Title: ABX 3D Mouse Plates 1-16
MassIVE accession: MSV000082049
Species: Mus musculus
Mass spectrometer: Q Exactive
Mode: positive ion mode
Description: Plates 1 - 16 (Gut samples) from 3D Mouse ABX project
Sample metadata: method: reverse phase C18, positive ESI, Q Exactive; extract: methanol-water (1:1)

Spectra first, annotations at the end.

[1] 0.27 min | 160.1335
55.0548 11 (C4H7+ (loss of C4H11NO2))
59.0496 2
60.0812 31 (C3H10N+ (loss of C5H8O2))
70.0655 28 (C4H8N+ (loss of C4H10O2))
71.0688 4
83.0493 6 (C5H7O+ (loss of C3H11NO))
84.0808 1
86.0601 1
101.0598 51 (C5H9O2+ (loss of C3H9N))
102.0630 1
103.0239 1
113.0710 18
114.0550 5
114.0744 3
115.0866 2
133.0346 6
151.0453 2
160.1334 100 (C8H18NO2+ (precursor))
[2] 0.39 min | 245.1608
60.0562 7
70.0655 86 (C4H8N+ (loss of C6H13N3O3))
71.0494 4 (C4H7O+ (loss of C6H14N4O2))
71.0689 5
72.0812 44 (C4H10N+ (loss of C6H11N3O3))
74.0604 6 (C3H8NO+ (loss of C7H13N3O2))
84.0446 16 (C4H6NO+ (loss of C6H15N3O2))
84.0810 67 (C5H10N+ (loss of C5H11N3O3))
85.0107 5
86.0966 42 (C5H12N+ (loss of C5H9N3O3))
88.0395 6 (C3H6NO2+ (loss of C7H15N3O))
88.0760 5 (C4H10NO+ (loss of C6H11N3O2))
101.1075 6 (C5H13N2+ (loss of C5H8N2O3))
102.0374 16
102.0552 6 (C4H8NO2+ (loss of C6H13N3O))
110.0716 6 (C5H8N3+ (loss of C5H13NO3))
112.0503 6 (C4H6N3O+ (loss of C6H15NO2))
112.0871 11 (C5H10N3+ (loss of C5H11NO3))
113.0712 9 (C5H9N2O+ (loss of C5H12N2O2))
114.1027 5 (C5H12N3+ (loss of C5H9NO3))
115.0867 18 (C5H11N2O+ (loss of C5H10N2O2))
116.0708 39 (C5H10NO2+ (loss of C5H11N3O))
129.1024 43 (C6H13N2O+ (loss of C4H8N2O2))
130.0866 30 (C6H12NO2+ (loss of C4H9N3O))
130.0974 5 (C5H12N3O+ (loss of C5H9NO2))
133.0610 6 (C4H9N2O3+ (loss of C6H12N2))
142.1227 4 (C8H16NO+ (loss of C2H5N3O2))
147.0766 4 (C5H11N2O3+ (loss of C5H10N2))
147.1130 41 (C6H15N2O2+ (loss of C4H6N2O))
158.0927 39 (C6H12N3O2+ (loss of C4H9NO))
175.1193 34 (C6H15N4O2+ (loss of C4H6O))
181.0608 4
185.1285 11 (C9H17N2O2+ (loss of CH4N2O))
186.1127 30 (C9H16NO3+ (loss of CH5N3))
228.1348 25 (C10H18N3O3+ (loss of NH3))
245.1613 100 (C10H21N4O3+ (precursor))
[3] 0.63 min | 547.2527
70.0655 16 (C4H8N+)
72.0811 28 (C4H10N+)
84.0810 10 (C5H10N+)
86.0967 39 (C5H12N+)
88.0391 4
102.0551 6 (C4H8NO2+)
110.0714 100 (C5H8N3+)
129.0662 8 (C5H9N2O2+)
129.1024 10 (C6H13N2O+)
130.0861 7 (C6H12NO2+)
136.0763 5 (C8H10NO+)
138.0662 16 (C6H8N3O+)
147.1133 7 (C6H15N2O2+)
164.1180 26 (C9H14N3+)
171.1131 5 (C8H15N2O2+)
173.1285 6 (C8H17N2O2+)
187.0708 5 (C7H11N2O4+)
201.1240 16 (C9H17N2O3+)
209.1404 72 (C10H17N4O+)
210.1414 4
237.1347 52 (C11H17N4O2+)
254.8563 5
340.0835 5 (C18H14NO6+)
348.1671 6
387.9555 5
[4] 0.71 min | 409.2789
56.0501 5 (C3H6N+)
70.0656 51 (C4H8N+)
72.0812 25 (C4H10N+)
74.0604 6 (C3H8NO+)
81.9116 4
84.0447 25 (C4H6NO+)
84.0811 34 (C5H10N+)
86.0966 100 (C5H12N+)
87.0557 5 (C3H7N2O+)
102.0552 21 (C4H8NO2+)
110.0714 7 (C5H8N3+)
120.0807 58 (C8H10N+)
129.1025 32 (C6H13N2O+)
130.0865 25 (C6H12NO2+)
136.0759 85 (C8H10NO+)
147.1130 12 (C6H15N2O2+)
151.1212 5 (C7H16N2Na+)
157.0964 6 (C7H13N2O2+)
166.0720 7
173.1294 5
175.0874 6 (C10H11N2O+)
234.1249 7
249.1606 39
252.0615 5
296.1932 9
324.1549 6
409.2795 82 (C19H38N4NaO4+ (precursor))
[5] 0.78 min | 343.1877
60.0562 1
70.0655 15 (C4H8N+)
72.0811 7 (C4H10N+)
84.0446 2
84.0808 5 (C5H10N+)
86.0968 13 (C5H12N+)
110.0714 7 (C5H8N3+)
112.0868 2
115.0867 4 (C5H11N2O+)
116.0709 2
127.0863 1
129.1022 7 (C6H13N2O+)
130.0654 30 (C9H8N+)
132.0806 8 (C9H10N+)
152.0822 2
153.0661 15 (C7H9N2O2+ (loss of C10H14N4))
155.0818 30 (C7H11N2O2+ (loss of C10H12N4))
159.0915 2
170.0604 11 (C11H8NO+ (loss of C6H15N5O))
175.1189 1
195.0885 2
197.1036 4 (C8H13N4O2+ (loss of C9H10N2))
212.1048 2
239.1185 3 (C15H15N2O+ (loss of C2H8N4O))
283.1550 7 (C16H19N4O+ (loss of CH4N2O))
284.1393 67 (C16H18N3O2+ (loss of CH5N3))
285.1419 5
326.1622 17 (C17H20N5O2+ (loss of NH3))
343.1884 100 (C17H23N6O2+ (precursor))
[6] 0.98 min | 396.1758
70.0654 10 (C4H8N+)
72.0812 44 (C4H10N+)
74.0603 4 (C3H8NO+)
84.0447 5 (C4H6NO+)
84.0810 9 (C5H10N+)
86.0966 27 (C5H12N+)
87.0556 3
87.0994 2
88.0393 4 (C3H6NO2+)
101.0710 2
102.0551 11 (C4H8NO2+)
104.0530 4
110.0712 3
120.0809 100 (C8H10N+)
129.1022 3
130.0860 4
136.0760 28 (C8H10NO+)
147.1136 4
165.0556 3
169.0972 5 (C8H13N2O2+)
176.8403 2
182.0812 9 (C9H12NO3+)
186.0913 4 (C12H12NO+)
186.1243 9 (C8H16N3O2+)
187.1084 24 (C8H15N2O3+)
202.0827 3
213.0877 9 (C9H13N2O4+ (loss of C9H13NO3))
215.1018 9
231.0971 5 (C9H15N2O5+ (loss of C9H11NO2))
249.1241 28 (C13H17N2O3+ (loss of C5H9NO4))
249.1597 9 (C14H21N2O2+ (loss of C4H5NO5))
277.1188 16 (C14H17N2O4+ (loss of C4H9NO3))
[7] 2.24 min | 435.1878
56.0500 4 (C3H6N+)
60.0560 9
70.0655 100 (C4H8N+)
72.0811 46 (C4H10N+)
74.0603 14 (C3H8NO+)
84.0446 24 (C4H6NO+)
84.0810 30 (C5H10N+)
86.0966 79 (C5H12N+)
88.0394 15 (C3H6NO2+)
101.0712 13 (C4H9N2O+)
102.0550 10 (C4H8NO2+)
110.0714 23 (C5H8N3+)
115.0865 4
116.0708 60 (C5H10NO2+)
120.0810 67 (C8H10N+)
127.0866 5 (C6H11N2O+)
129.1024 23 (C6H13N2O+)
130.0865 15 (C6H12NO2+)
133.0611 4
136.0759 13 (C8H10NO+)
145.0973 8 (C6H13N2O2+)
147.1131 14 (C6H15N2O2+)
155.0816 5 (C7H11N2O2+)
158.0929 13 (C6H12N3O2+)
173.1289 4
175.1191 50 (C6H15N4O2+)
177.1027 30 (C10H13N2O+)
190.0977 9 (C10H12N3O+)
196.0608 10 (C9H10NO4+)
205.0975 13 (C11H13N2O2+)
213.0876 5 (C9H13N2O4+)
231.0975 21 (C9H15N2O5+)
233.1651 9 (C14H21N2O+)
279.1345 5 (C14H19N2O4+ (loss of C6H8N2O3))
320.1247 5 (C15H18N3O5+ (loss of C5H9NO2))
343.1998 5
[8] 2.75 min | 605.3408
70.0655 39 (C4H8N+)
72.0811 44 (C4H10N+)
84.0446 10 (C4H6NO+)
84.0809 10 (C5H10N+)
86.0966 100 (C5H12N+)
110.0714 9 (C5H8N3+)
116.0707 49 (C5H10NO2+)
129.1025 11 (C6H13N2O+)
136.0760 9 (C8H10NO+)
159.1131 19 (C7H15N2O2+)
169.1335 9 (C9H17N2O+)
183.1492 9 (C10H19N2O+)
187.1079 14 (C8H15N2O3+)
187.1441 19 (C9H19N2O2+)
200.0916 13 (C9H14NO4+)
211.1437 10 (C11H19N2O2+)
215.1393 15 (C10H19N2O3+)
218.1025 12 (C9H16NO5+)
221.1288 20 (C12H17N2O2+)
229.1550 29 (C11H21N2O3+)
249.1235 13 (C13H17N2O3+)
251.1391 28 (C13H19N2O3+)
265.1546 34 (C14H21N2O3+)
269.1499 19 (C13H21N2O4+)
279.1339 27 (C14H19N2O4+)
293.1497 24 (C15H21N2O4+)
295.1652 51 (C15H23N2O4+)
297.1440 12 (C14H21N2O5+)
313.1758 33 (C15H25N2O5+)
323.1605 39 (C16H23N2O5+)
331.1864 19 (C15H27N2O6+)
341.1712 19 (C16H25N2O6+)
359.1812 10 (C16H27N2O7+)
392.2189 14 (C22H32O6+•)
406.2348 18 (C23H34O6+•)
436.2448 19 (C24H36O7+•)
[9] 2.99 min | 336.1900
56.0500 3
70.0655 32 (C4H8N+)
72.0810 21 (C4H10N+)
84.0446 5 (C4H6NO+)
84.0810 15 (C5H10N+)
86.0966 100 (C5H12N+)
87.0998 5
93.0702 3
110.0713 25 (C5H8N3+)
116.0710 4
120.0809 74 (C8H10N+)
129.1021 4 (C6H13N2O+)
136.0760 5 (C8H10NO+)
143.1181 84 (C7H15N2O+ (loss of C10H11NO3))
149.0727 3
166.0868 30 (C9H12NO2+ (loss of C8H14N2O2))
171.1131 14 (C8H15N2O2+ (loss of C9H11NO2))
172.1994 3
187.1084 3
260.7116 3
[10] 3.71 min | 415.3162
55.0545 5 (C4H7+)
69.0703 9 (C5H9+)
70.0655 53 (C4H8N+)
72.0811 100 (C4H10N+)
73.0649 6 (C4H9O+)
79.0546 5 (C6H7+)
81.0698 6 (C6H9+)
86.0966 63 (C5H12N+)
95.0861 5 (C7H11+)
98.0602 6 (C5H8NO+)
120.0804 10 (C8H10N+)
239.1760 18 (C13H23N2O2+ (loss of C9H20O3))
240.1605 18 (C13H22NO3+ (loss of C9H21NO2))
255.1746 10
257.1854 35 (C13H25N2O3+ (loss of C9H18O2))
272.1993 5
343.2767 11
344.2594 6 (C22H34NO2+ (loss of H9NO3))
361.2844 29 (C22H37N2O2+ (loss of 3 H2O))
379.2933 9
380.2798 6 (C22H38NO4+ (loss of H2O + NH3))
397.2585 11
397.3072 31 (C22H41N2O4+ (loss of H2O))
415.3174 13 (C22H43N2O5+ (precursor))
[11] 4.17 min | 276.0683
55.0548 5 (C4H7+)
67.0549 5 (C5H7+)
69.0703 4 (C5H9+)
79.0548 4 (C6H7+ (loss of C8H7NO3S))
81.0703 24 (C6H9+ (loss of C8H5NO3S))
91.0543 11 (C7H7+ (loss of C7H7NO3S))
93.0703 9 (C7H9+ (loss of C7H5NO3S))
95.0857 11
97.1016 5
105.0701 25 (C8H9+ (loss of C6H5NO3S))
109.0649 5 (C7H9O+ (loss of C7H5NO2S))
119.0858 12 (C9H11+ (loss of C5H3NO3S))
129.0707 5 (C10H9+ (loss of C4H5NO3S))
131.0859 6 (C10H11+ (loss of C4H3NO3S))
133.1017 30
145.1017 8 (C11H13+ (loss of C3HNO3S))
147.1164 18
159.1168 10
161.1330 9
168.9913 10
199.0217 5 (C12H7OS+ (loss of C2H7NO2))
200.0293 69 (C12H8OS+•)
202.0092 10 (C11H6O2S+•)
202.0328 33 (C11H8NOS+ (loss of C3H6O2))
202.0864 9 (C12H12NO2+ (loss of C2H2OS))
216.0251 11 (C12H8O2S+•)
216.0484 24 (C12H10NOS+ (loss of C2H4O2))
217.0324 100 (C12H9O2S+ (loss of C2H5NO))
218.0388 11
231.0477 83 (C13H11O2S+ (loss of CH3NO))
243.0351 6
244.0423 43 (C13H10NO2S+ (loss of CH4O))
245.0483 5
257.1903 8
259.0411 34
276.0698 49 (C14H14NO3S+ (precursor))
[12] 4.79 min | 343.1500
95.0856 2
135.1171 5 (C10H15+)
147.1163 4
149.1324 3
161.1325 4
187.0368 100 (C9H8NaO3+ (loss of C9H16O2))
188.0401 3
343.1520 19 (C18H24NaO5+ (precursor))
[13] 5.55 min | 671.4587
59.0497 100 (C3H7O+)
70.0657 2
72.0811 6
84.0809 2
86.0967 9
103.0756 13 (C5H11O2+)
117.0913 8 (C6H13O2+)
120.0809 2
129.1031 2
131.0705 78 (C6H11O3+)
[14] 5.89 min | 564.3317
86.0967 13 (C5H12N+)
104.1073 23 (C5H14NO+)
146.0602 100 (C9H8NO+)
174.0556 69 (C10H8NO2+)
192.0658 74 (C10H10NO3+)
223.2527 6
355.2635 52 (C24H35O2+)
422.6850 7
[15] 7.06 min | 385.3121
58.9636 14
67.0548 21 (C5H7+)
81.0702 100 (C6H9+)
95.0856 72 (C7H11+)
105.0704 17 (C8H9+)
105.9364 15
107.0857 25 (C8H11+)
109.1015 64 (C8H13+)
135.1171 17 (C10H15+)
147.1170 36 (C11H15+)
149.1333 24 (C11H17+)
161.1333 32 (C12H17+)
163.1476 21 (C12H19+)
175.1480 21 (C13H19+)
189.1637 39 (C14H21+ (loss of C12H20O2))
199.9963 17
203.1787 18 (C15H23+ (loss of C11H18O2))
215.1809 24
257.2276 90 (C19H29+ (loss of C7H12O2))
259.8441 17
[16] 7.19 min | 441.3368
56.0078 4
95.0857 20 (C7H11+)
99.0283 4
107.0858 8 (C8H11+)
109.1015 23 (C8H13+)
135.1174 5 (C10H15+)
139.1610 4
145.1001 4
147.1180 5 (C11H15+)
155.0110 6
163.1484 4 (C12H19+)
165.0911 100 (C10H13O2+)
166.0962 6
203.1797 5 (C15H23+)
205.1214 7
213.1632 5 (C16H21+)
441.3389 6 (C29H45O3+ (precursor))
[17] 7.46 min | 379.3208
57.0703 3
123.0441 100 (C7H7O2+)
124.0480 3
292.8367 2
347.2586 12
361.3112 11 (C24H41O2+ (loss of H2O))
379.3224 2 (C24H43O3+ (precursor))
[18] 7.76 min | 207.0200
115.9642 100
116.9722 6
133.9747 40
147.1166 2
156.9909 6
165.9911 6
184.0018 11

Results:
1 (160.1335): The ion is C8H18NO2+.
2 (245.1608): Likely formula C10H20N4O3 ([M+H]+, ion C10H21N4O3+).
Chance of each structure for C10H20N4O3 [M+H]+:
- 7% C4:0 N-Acyl Arginine, CCCC(=O)NC(CCCNC(=N)N)C(=O)O (in silico)
- 4% CC(C)C(=O)NC(CCCNC(=N)N)C(=O)O (in silico)
- 89% other
3 (547.2527): Likely formula C25H34N6O8 ([M+H]+, ion C25H35N6O8+). (p = 0.96).
Chance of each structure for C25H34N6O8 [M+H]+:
- 22% CC(C)C(NC(=O)C(N)Cc1cnc[nH]1)C(=O)NC(CCC(=O)O)C(=O)NC(Cc1ccc(O)cc1)C(=O)O (in silico)
- 78% other
4 (409.2789): Likely formula C19H38N4O4 ([M+Na]+, ion C19H38N4NaO4+). This ion alone may not settle the call.
5 (343.1877): Likely formula C17H22N6O2 ([M+H]+, ion C17H23N6O2+). (p = 0.91).
Chance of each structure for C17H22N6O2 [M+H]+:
- 50% NC(N)=NCCCC1NC(=O)C(Cc2c[nH]c3ccccc23)NC1=O
- 50% other
6 (396.1758): Likely formula C18H25N3O7 ([M+H]+, ion C18H26N3O7+). Class: Polypeptides. (p = 0.98).
Chance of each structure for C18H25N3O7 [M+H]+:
- 49% Val-Asp-Tyr, CC(C)C(N)C(=O)NC(CC(=O)O)C(=O)NC(Cc1ccc(O)cc1)C(=O)O
- 51% other
7 (435.1878): Likely formula C20H26N4O7 ([M+H]+, ion C20H27N4O7+).
Chance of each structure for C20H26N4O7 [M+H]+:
- 22% NCC(=O)NC(Cc1ccccc1)C(=O)NC(CC(=O)O)C(=O)N1CCCC1C(=O)O (in silico)
- 78% other
8 (605.3408): Likely formula C27H48N4O11 ([M+H]+, ion C27H49N4O11+). Class: Carboxylic acids and derivatives.
9 (336.1900): Likely formula C17H25N3O4 ([M+H]+, ion C17H26N3O4+). (p = 0.95).
Chance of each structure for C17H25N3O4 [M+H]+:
- 20% Gly-Leu-Phe, CC(C)CC(NC(=O)CN)C(=O)NC(Cc1ccccc1)C(=O)O
- 5% Leu-Gly-Phe, CC(C)CC(N)C(=O)NCC(=O)NC(Cc1ccccc1)C(=O)O
- 4% Val-Ala-Phe, CC(NC(=O)C(N)C(C)C)C(=O)NC(Cc1ccccc1)C(=O)O
- 71% other
10 (415.3162): Likely formula C22H42N2O5 ([M+H]+, ion C22H43N2O5+). (p = 0.86)
11 (276.0683): The ion is C14H14NO3S+. (p = 0.90)
12 (343.1500): Likely formula C18H24O5 ([M+Na]+, ion C18H24NaO5+).
13 (671.4587): The ion is C33H67O13+. This ion alone may not settle the call.
14 (564.3317): Likely formula C34H45NO6 ([M+H]+, ion C34H46NO6+). (p = 0.93).
Chance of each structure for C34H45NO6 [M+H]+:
- 14% CC(CCC(=O)O)C1CCC2C3C(=O)CC4CC(OC(=O)CC5C(=O)Nc6ccccc65)CCC4(C)C3CCC12C (in silico)
- 5% CC(CCC(=O)O)C1CCC2C3CCC4CC(OC(=O)CC5C(=O)Nc6ccccc65)CCC4(C)C3CC(=O)C12C (in silico)
- 81% other
15 (385.3121): The ion is C26H41O2+. Class: Steroids and steroid derivatives. (p = 0.98)
16 (441.3368): The ion is C29H45O3+. (p = 1.00).
Chance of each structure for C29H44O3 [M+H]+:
- 33% Vatiquinone, CC(C)=CCCC(C)=CCCC(C)=CCCC(C)(O)CCC1=C(C)C(=O)C(C)=C(C)C1=O
- 7% 13'-hydroxy-alpha-tocotrienol, CC(=CCCC(C)=CCCC(C)=CCCC1(C)CCc2c(C)c(O)c(C)c(C)c2O1)CO
- 3% CC(C)=CCCC(C)=CCCC(C)=CCCC1(C)CCc2c(CO)c(O)c(C)c(C)c2O1
- 57% other
17 (379.3208): Likely formula C24H42O3 ([M+H]+, ion C24H43O3+).
Chance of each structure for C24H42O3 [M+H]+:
- 11% CCCCCCCCCCCCCCCCC(O)Cc1cc(O)cc(O)c1 (in silico)
- 89% other
18 (207.0200): No confident match or formula.
